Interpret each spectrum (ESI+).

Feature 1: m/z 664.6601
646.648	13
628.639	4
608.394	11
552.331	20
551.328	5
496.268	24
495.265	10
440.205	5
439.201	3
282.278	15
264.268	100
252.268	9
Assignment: Peaks explained: 628.639 C43H82NO+, 282.278 C18H36NO+, 264.268 C18H34N+. [M+H]+ of Cer 18:1;O2/25:0, C43H85NO3 (rule-based lipid annotation). It comes off at 879 s. CE 25.

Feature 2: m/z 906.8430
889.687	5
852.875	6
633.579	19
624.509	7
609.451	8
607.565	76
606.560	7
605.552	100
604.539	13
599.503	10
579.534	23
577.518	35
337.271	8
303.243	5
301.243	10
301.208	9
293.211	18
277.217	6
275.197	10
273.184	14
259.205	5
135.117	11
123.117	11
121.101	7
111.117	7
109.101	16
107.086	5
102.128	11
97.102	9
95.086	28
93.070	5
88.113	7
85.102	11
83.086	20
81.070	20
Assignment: Fragment formulas: 607.565 C39H75O4+, 605.552 C39H73O4+. The ion is C57H112NO6+. Class: Glycerolipids. Estimated probability 1.00. It comes off at 881 s. CE 25.

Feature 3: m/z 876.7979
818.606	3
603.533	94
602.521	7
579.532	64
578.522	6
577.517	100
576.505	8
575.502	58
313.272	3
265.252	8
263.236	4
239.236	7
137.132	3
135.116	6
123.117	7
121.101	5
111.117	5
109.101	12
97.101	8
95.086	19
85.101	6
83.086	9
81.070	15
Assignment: Main product ions: 603.533 C39H71O4+, 575.502 C37H67O4+, 109.101 C8H13+, 95.086 C7H11+, 83.086 C6H11+, 81.070 C6H9+. Level 3: TG 52:2 | C55H102O6 | [M+NH4]+. It comes off at 878 s. CE 25.

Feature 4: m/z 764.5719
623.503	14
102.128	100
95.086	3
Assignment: Not annotated. It comes off at 878 s. CE 25.

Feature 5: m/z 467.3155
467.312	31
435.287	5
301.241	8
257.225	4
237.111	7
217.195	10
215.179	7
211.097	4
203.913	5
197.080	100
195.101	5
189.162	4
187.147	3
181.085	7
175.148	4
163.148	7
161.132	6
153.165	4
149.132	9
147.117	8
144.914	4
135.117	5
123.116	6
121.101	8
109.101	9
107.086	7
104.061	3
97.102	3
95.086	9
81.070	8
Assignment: Fragments: 217.195 C16H25+, 197.080 C10H13O4+. The ion is C30H43O4+. Estimated probability 0.90. It comes off at 882 s. CE 25.

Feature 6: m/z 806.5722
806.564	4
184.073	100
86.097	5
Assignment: Peaks explained: 184.073 C5H15NO4P+, 86.097 C5H12N+. Lipid PC 38:6 (C46H80NO8P, [M+H]+); chains and positions are not fixed. Estimated probability 0.97. It comes off at 879 s. CE 25.

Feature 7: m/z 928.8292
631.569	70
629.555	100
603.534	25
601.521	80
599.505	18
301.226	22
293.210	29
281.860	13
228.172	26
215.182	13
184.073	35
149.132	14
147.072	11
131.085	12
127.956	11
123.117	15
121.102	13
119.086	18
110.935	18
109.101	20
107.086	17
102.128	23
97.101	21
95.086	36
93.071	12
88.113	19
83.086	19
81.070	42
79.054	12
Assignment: Fragment formulas: 631.569 C41H75O4+, 601.521 C39H69O4+. Level 4: C59H110NO6+. It comes off at 883 s. CE 25.

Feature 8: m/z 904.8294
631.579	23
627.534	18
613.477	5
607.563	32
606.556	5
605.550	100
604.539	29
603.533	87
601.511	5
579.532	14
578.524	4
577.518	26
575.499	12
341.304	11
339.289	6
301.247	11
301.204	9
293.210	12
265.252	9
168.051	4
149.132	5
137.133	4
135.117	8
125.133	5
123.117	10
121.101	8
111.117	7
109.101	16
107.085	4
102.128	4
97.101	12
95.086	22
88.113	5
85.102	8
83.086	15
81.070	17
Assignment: Peaks explained: 605.550 C39H73O4+, 603.533 C39H71O4+. Level 3: TG 54:2 | C57H106O6 | [M+NH4]+. Sum composition; the individual chains are not resolved. It comes off at 883 s. CE 25.

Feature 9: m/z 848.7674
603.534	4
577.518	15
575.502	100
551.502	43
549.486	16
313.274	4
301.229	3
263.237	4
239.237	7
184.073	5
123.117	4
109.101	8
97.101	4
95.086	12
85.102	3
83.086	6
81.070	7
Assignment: Fragment formulas: 577.518 C37H69O4+, 575.502 C37H67O4+, 551.502 C35H67O4+, 549.486 C35H65O4+. [M+NH4]+ of TG 50:2, C53H98O6 (rule-based lipid annotation). Sum composition; the individual chains are not resolved. It comes off at 880 s. CE 25.

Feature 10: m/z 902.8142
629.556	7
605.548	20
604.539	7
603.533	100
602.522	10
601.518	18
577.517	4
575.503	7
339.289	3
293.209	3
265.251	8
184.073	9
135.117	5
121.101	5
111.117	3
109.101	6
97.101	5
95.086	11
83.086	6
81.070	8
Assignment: Main product ions: 603.533 C39H71O4+, 601.518 C39H69O4+, 95.086 C7H11+, 81.070 C6H9+. Lipid: TG 54:3 (C57H104O6, [M+NH4]+). It comes off at 884 s. CE 25.

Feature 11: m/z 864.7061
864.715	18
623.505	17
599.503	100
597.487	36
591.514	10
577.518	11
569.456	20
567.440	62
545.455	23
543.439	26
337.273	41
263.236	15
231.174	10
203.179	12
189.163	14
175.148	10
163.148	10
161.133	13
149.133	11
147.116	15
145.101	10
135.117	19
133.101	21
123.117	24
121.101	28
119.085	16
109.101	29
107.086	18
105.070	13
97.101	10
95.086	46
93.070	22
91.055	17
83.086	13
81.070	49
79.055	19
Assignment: Assigned ions: 599.503 C39H67O4+, 567.440 C37H59O4+, 81.070 C6H9+. [M+NH4]+ of TG 52:8, C55H90O6 (rule-based lipid annotation). Sum composition; the individual chains are not resolved. It comes off at 881 s. CE 25.

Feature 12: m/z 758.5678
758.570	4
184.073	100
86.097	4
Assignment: Lipid PC 34:2 (C42H80NO8P, [M+H]+); chains and positions are not fixed. Estimated probability 0.99. It comes off at 881 s. CE 25.

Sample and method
Source: Mus musculus
Instrument: Thermo Q Exactive Plus Orbitrap
Sample metadata: material: liver; time: 3 h NAC; genotype: wild type; method: positive mode, reversed phase C18; treatment: 24 h fasting then N-acetylcysteine; chromatography: Reversed phase; ACQUITY UPLC CSH C18 (100 x 2.1mm,1.7um)
Data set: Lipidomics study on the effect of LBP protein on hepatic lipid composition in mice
